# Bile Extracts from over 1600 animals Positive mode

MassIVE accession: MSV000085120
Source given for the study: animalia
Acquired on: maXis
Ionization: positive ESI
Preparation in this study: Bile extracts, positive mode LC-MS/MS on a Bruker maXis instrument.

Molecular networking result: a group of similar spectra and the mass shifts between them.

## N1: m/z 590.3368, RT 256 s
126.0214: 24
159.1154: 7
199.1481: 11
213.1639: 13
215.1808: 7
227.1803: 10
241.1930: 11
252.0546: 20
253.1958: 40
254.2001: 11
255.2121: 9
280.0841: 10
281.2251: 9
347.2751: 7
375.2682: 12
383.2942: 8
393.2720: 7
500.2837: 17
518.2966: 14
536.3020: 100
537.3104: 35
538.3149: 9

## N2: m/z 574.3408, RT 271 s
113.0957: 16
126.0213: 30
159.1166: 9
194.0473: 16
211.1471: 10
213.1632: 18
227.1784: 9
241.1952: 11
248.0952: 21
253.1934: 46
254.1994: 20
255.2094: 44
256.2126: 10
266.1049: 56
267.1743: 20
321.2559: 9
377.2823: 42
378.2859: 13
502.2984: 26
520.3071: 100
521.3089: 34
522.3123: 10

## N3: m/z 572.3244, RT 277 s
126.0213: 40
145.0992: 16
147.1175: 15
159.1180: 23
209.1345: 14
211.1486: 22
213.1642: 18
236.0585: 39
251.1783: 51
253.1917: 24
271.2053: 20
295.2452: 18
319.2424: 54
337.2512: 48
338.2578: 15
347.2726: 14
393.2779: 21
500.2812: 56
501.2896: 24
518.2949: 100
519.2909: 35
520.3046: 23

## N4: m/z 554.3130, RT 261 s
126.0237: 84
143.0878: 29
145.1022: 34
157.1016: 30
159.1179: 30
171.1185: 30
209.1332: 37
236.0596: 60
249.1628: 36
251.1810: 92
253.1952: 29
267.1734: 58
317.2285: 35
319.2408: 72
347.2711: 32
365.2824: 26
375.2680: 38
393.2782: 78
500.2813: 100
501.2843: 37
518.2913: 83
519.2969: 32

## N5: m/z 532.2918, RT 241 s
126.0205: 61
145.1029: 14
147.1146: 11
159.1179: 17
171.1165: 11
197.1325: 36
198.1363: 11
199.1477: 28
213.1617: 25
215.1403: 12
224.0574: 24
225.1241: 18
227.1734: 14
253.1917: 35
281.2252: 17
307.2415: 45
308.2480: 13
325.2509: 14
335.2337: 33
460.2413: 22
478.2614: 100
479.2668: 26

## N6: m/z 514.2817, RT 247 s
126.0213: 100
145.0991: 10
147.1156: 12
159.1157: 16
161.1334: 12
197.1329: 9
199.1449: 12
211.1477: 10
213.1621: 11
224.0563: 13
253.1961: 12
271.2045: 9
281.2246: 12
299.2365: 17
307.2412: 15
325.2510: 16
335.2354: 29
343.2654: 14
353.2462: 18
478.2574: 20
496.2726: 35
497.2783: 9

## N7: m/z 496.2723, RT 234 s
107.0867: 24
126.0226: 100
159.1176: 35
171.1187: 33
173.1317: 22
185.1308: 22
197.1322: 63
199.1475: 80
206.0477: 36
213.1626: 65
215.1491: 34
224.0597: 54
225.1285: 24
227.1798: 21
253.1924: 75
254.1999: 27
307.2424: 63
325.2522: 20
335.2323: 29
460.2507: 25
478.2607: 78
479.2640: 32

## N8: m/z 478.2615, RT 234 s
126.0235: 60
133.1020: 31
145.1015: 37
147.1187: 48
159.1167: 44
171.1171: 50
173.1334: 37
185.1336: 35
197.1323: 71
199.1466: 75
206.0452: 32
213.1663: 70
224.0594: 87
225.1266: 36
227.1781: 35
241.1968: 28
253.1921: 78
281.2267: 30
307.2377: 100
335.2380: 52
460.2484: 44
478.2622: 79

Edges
N5 to N2: +42.0490, +C3H6
N3 to N2: +2.0164, +H2
N2 to N1: +15.9960, +O
N7 to N5: +36.0195, +H4O2
N4 to N3: +18.0114, +H2O
N8 to N7: +18.0109, +H2O
N7 to N6: +18.0094, +H2O

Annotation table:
N2: [M+H]+ of C29H51NO8S; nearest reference CC(CCC(O)C(C)C(=O)NCCS(=O)(=O)O)C1CCC2C3C(O)CC4CC(O)CCC4(C)C3CC(O)C12C, or a close isomer.
N5: Likely formula C26H45NO8S ([M+H]+, ion C26H46NO8S+). Class: Steroids and steroid derivatives.
N3: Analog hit: a known compound | CC(CCC(O)C(C)C(=O)NCCS(=O)(=O)O)C1CCC2C3C(O)CC4CC(O)CCC4(C)C3CC(O)C12C | [M+H]+ | delta -2.0157 | -H2. Formula C29H49NO8S, [M+H]+. Reads as two fewer hydrogens (one more ring or double bond). The formula is firmer than the structure.
N1: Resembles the [M+H]+ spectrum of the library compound (CC(CCC(O)C(C)C(=O)NCCS(=O)(=O)O)C1CCC2C3C(O)CC4CC(O)CCC4(C)C3CC(O)C12C, m/z 574.3408); the precursor differs by +O. Formula C29H51NO9S, [M+H]+. The formula is firmer than the structure.
N7: Composition C26H42NO6S+; not identified further. Class: Steroids and steroid derivatives.
N4: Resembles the [M+H-H2O]+ spectrum of a known compound (CC(CCC(O)C(C)C(=O)NCCS(=O)(=O)O)C1CCC2C3C(O)CC4CC(O)CCC4(C)C3CC(O)C12C, m/z 556.3303); the precursor differs by -H2. Ion formula C29H48NO7S+. The formula is firmer than the structure.
N8: Composition C26H40NO5S+; not identified further. Class: Steroids and steroid derivatives. May be an in-source fragment of N7.
N6: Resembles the [M+H-H2O]+ spectrum of taurohyocholic acid (CC(CCC(=O)NCCS(=O)(=O)O)C1CCC2C3C(O)C(O)C4CC(O)CCC4(C)C3CCC12C, m/z 498.2884); the precursor differs by +O. Ion formula C26H44NO7S+. The link is tentative.
